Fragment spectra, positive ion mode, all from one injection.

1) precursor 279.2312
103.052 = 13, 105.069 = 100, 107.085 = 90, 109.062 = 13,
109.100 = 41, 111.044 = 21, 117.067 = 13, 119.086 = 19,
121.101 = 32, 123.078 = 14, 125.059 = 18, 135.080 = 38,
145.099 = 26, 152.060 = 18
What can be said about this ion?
Ion formula C18H31O2+; adduct and structure open. Estimated probability 1.00. Retention 586 s.
Assigned peaks: m/z 105.069 C8H9+; m/z 107.085 C8H11+; m/z 109.100 C8H13+; m/z 111.044 C6H7O2+; m/z 119.086 C9H11+; m/z 125.059 C7H9O2+; m/z 135.080 C9H11O+

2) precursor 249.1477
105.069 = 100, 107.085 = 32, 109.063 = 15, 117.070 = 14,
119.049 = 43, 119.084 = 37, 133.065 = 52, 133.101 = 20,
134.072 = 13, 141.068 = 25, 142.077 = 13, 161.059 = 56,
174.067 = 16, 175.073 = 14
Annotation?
Likely formula C15H20O3 ([M+H]+, ion C15H21O3+). Estimated probability 1.00. Retention 586 s.
Assigned peaks: m/z 105.069 C8H9+; m/z 107.085 C8H11+; m/z 117.070 C9H9+; m/z 119.049 C8H7O+; m/z 119.084 C9H11+; m/z 133.065 C9H9O+; m/z 134.072 C9H10O+•; m/z 142.077 C11H10+•; m/z 161.059 C10H9O2+; m/z 174.067 C11H10O2+•
Candidates for C15H20O3 [M+H]+, with the chance of each: Amiloxate, COc1ccc(C=CC(=O)OCCC(C)C)cc1: 12%; not listed: 88%

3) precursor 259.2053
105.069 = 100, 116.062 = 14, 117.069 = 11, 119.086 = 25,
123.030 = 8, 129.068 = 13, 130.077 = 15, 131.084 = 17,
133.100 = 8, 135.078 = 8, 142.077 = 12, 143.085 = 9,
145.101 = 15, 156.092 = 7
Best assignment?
Ion formula C18H27O+; adduct and structure open. Estimated probability 1.00. Retention 593 s.
Assigned peaks: m/z 105.069 C8H9+; m/z 116.062 C9H8+•; m/z 117.069 C9H9+; m/z 119.086 C9H11+; m/z 129.068 C10H9+; m/z 130.077 C10H10+•; m/z 142.077 C11H10+•; m/z 143.085 C11H11+; m/z 145.101 C11H13+

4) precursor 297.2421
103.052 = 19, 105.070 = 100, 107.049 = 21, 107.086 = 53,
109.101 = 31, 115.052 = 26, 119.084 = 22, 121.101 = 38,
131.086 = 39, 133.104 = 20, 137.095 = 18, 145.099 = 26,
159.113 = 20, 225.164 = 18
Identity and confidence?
Ion formula C18H33O3+; adduct and structure open. Estimated probability 0.98. Retention 597 s.
Assigned peaks: m/z 105.070 C8H9+; m/z 107.049 C7H7O+; m/z 107.086 C8H11+; m/z 109.101 C8H13+; m/z 119.084 C9H11+; m/z 137.095 C9H13O+

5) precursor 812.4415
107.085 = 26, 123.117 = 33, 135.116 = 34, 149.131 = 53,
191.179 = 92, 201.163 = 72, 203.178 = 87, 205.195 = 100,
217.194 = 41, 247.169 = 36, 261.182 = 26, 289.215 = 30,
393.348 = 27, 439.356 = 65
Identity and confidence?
Likely formula C41H62O15 ([M+NH4]+, ion C41H66NO15+). Class: Prenol lipids. Estimated probability 0.92. Retention 602 s.
Assigned peaks: m/z 107.085 C8H11+; m/z 123.117 C9H15+; m/z 135.116 C10H15+; m/z 149.131 C11H17+; m/z 191.179 C14H23+; m/z 201.163 C15H21+; m/z 203.178 C15H23+; m/z 205.195 C15H25+; m/z 217.194 C16H25+; m/z 247.169 C16H23O2+; m/z 289.215 C19H29O2+; m/z 439.356 C30H47O2+
Candidates for C41H62O15 [M+NH4]+, with the chance of each: Betavulgaroside IV, CC1(C)CCC2(C(=O)O)CCC3(C)C(=CCC4C5(C)CCC(OC6OC(C(=O)O)C(O)C(OC(OCC(=O)O)C(O)C(=O)O)C6O)C(C)(C)C5CCC43C)C2C1: 43%; CC1C(OC2OC(C(=O)O)C(O)C(O)C2OC2OC(C(=O)O)C(O)C(O)C2O)CCC2(C)C1CCC1(C)C2CC=C2C3CC(C)(C(=O)O)CCC3(C)CCC21C: 7%; not listed: 50%

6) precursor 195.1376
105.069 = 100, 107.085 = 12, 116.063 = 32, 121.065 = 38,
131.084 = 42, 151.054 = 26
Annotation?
Likely formula C12H18O2 ([M+H]+, ion C12H19O2+). Estimated probability 0.96. Retention 606 s.
Assigned peaks: m/z 105.069 C8H9+; m/z 107.085 C8H11+; m/z 121.065 C8H9O+
Candidates for C12H18O2 [M+H]+, with the chance of each: Sedanolide, CCCCC1OC(=O)C2=CCCCC21: 46%; 9-hydroxy-6,10-dimethylspiro[4.5]dec-2-en-4-one, CC1CCC(O)C(C)C12CC=CC2=O: 7%; not listed: 47%

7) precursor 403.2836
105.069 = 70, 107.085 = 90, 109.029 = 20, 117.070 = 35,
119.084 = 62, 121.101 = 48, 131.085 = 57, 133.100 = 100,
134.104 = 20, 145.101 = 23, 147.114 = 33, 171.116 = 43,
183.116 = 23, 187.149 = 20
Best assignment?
Likely formula C25H38O4 ([M+H]+, ion C25H39O4+). Estimated probability 0.79. Retention 611 s.
Assigned peaks: m/z 105.069 C8H9+; m/z 107.085 C8H11+; m/z 109.029 C6H5O2+; m/z 119.084 C9H11+; m/z 131.085 C10H11+; m/z 145.101 C11H13+; m/z 171.116 C13H15+; m/z 183.116 C14H15+

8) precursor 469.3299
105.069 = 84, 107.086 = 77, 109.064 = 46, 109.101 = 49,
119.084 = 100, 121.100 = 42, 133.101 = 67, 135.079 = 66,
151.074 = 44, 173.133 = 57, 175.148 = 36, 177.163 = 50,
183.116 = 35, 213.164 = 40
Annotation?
Ion formula C30H45O4+; adduct and structure open. Estimated probability 0.99. Retention 616 s.
Assigned peaks: m/z 105.069 C8H9+; m/z 107.086 C8H11+; m/z 109.064 C7H9O+; m/z 109.101 C8H13+; m/z 119.084 C9H11+; m/z 135.079 C9H11O+; m/z 151.074 C9H11O2+; m/z 175.148 C13H19+; m/z 177.163 C13H21+; m/z 183.116 C14H15+; m/z 213.164 C16H21+

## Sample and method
Sample origin: Oldenlandia diffusa
Mass spectrometer: 6545 Q-TOF LC/MS
Preparation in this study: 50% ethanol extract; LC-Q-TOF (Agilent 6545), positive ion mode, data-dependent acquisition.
Run details: extract: 50% ethanol; material: herbal medicine (traditional Chinese medicine) extract
Study: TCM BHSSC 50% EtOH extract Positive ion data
